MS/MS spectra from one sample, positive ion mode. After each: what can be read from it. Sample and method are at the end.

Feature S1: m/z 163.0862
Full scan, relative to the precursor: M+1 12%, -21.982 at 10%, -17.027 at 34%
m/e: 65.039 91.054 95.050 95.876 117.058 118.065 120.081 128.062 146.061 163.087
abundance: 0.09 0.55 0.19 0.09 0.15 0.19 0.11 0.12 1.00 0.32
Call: Composition C9H11N2O+; not identified further. Confidence 1.00. Eluted at 345 s. Energy setting: 53.
Fragment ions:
  65.039 = C5H5+ (C4H6N2O lost)
  91.054 = C7H7+ (C2H4N2O lost)
  95.050 = C6H7O+ (C3H4N2 lost)
  117.058 = C8H7N+•
  118.065 = C8H8N+ (CH3NO lost)
  120.081 = C8H10N+ (HNCO lost)
  146.061 = C9H8NO+ (NH3 lost)
  163.087 = precursor

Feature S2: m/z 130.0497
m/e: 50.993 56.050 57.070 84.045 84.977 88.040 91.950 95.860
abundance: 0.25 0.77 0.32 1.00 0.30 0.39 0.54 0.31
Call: Composition C5H8NO3+; not identified further. Likely class: Carboxylic acids and derivatives. Possibly formed in the source. Confidence 1.00. Eluted at 302 s. Energy setting: 53.
Fragment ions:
  56.050 = C3H6N+ (C2H2O3 lost)
  84.045 = C4H6NO+ (CH2O2 lost)
  88.040 = C3H6NO2+ (C2H2O lost)

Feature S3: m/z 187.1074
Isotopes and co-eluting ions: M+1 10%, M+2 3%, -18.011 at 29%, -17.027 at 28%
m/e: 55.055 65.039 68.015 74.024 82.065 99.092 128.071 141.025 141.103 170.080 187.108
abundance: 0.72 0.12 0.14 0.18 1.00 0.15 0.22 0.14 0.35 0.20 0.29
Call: Composition C8H15N2O3+; not identified further. Likely class: Carboxylic acids and derivatives. Confidence 1.00. Eluted at 315 s. Energy setting: 53.
Fragment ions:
  55.055 = C4H7+
  65.039 = C5H5+
  74.024 = C2H4NO2+
  82.065 = C5H8N+
  99.092 = C5H11N2+ (C3H4O3 lost)
  128.071 = C6H10NO2+ (C2H5NO lost)
  141.103 = C7H13N2O+ (CH2O2 lost)
  187.108 = precursor

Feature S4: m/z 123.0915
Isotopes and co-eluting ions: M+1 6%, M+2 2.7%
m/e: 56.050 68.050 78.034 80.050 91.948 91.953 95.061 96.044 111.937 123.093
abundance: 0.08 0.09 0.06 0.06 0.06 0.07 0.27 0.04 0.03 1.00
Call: Ion C7H11N2+, likely [M+H]+ of C7H10N2; structure open. Confidence 0.96. Eluted at 342 s. Energy setting: 53.
Fragment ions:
  56.050 = C3H6N+ (C4H5N lost)
  68.050 = C4H6N+ (C3H5N lost)
  78.034 = C5H4N+ (C2H7N lost)
  80.050 = C5H6N+ (C2H5N lost)
  95.061 = C5H7N2+ (C2H4 lost)
  123.093 = precursor

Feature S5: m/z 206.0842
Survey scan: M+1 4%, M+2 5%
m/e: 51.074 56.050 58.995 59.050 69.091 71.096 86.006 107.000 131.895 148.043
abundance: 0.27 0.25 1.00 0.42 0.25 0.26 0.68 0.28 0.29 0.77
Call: Ion formula probably C8H16NO3S+. Confidence 0.87. Eluted at 312 s. Energy setting: 53.
Fragment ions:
  56.050 = C3H6N+
  58.995 = C2H3S+
  59.050 = C3H7O+
  86.006 = C3H4NS+
  148.043 = C5H10NO2S+ (C3H6O lost)

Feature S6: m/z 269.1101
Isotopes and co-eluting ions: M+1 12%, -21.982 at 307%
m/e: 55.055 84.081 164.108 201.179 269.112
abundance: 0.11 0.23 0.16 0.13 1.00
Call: Ion C10H18N2NaO5+, likely [M+Na]+ of C10H18N2O5; structure open. Another ion of the same compound would help confirm this. Confidence 0.92. Eluted at 312 s. Energy setting: 53.
Fragment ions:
  55.055 = C4H7+
  84.081 = C5H10N+
  269.112 = precursor

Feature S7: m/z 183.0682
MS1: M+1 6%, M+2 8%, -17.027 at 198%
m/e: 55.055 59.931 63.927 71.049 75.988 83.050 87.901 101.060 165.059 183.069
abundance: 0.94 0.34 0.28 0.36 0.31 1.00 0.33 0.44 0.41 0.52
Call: Ion formula probably C6H15O4S+. Confidence 0.74. Eluted at 319 s. Energy setting: 53.
Fragment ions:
  55.055 = C4H7+
  71.049 = C4H7O+
  83.050 = C5H7O+
  101.060 = C5H9O2+ (CH6O2S lost)
  165.059 = C6H13O3S+ (H2O lost)
  183.069 = precursor

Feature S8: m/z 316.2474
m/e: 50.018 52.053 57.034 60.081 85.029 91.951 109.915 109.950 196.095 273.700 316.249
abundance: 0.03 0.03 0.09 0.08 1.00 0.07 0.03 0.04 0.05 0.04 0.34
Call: Composition C17H34NO4+; not identified further. Likely class: Fatty Acyls. Confidence 1.00. Eluted at 378 s. Energy setting: 53.
Fragment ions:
  57.034 = C3H5O+
  60.081 = C3H10N+
  85.029 = C4H5O2+
  316.249 = precursor

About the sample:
Source: Rattus norvegicus
MS platform: Thermo Q Exactive Orbitrap
Sample metadata: treatment: fluoxetine; time: 3 weeks treatment; material: serum; dose: 15 mg/kg/day; health: chronic social isolation (depression model); group: Chronic social isolation
Title: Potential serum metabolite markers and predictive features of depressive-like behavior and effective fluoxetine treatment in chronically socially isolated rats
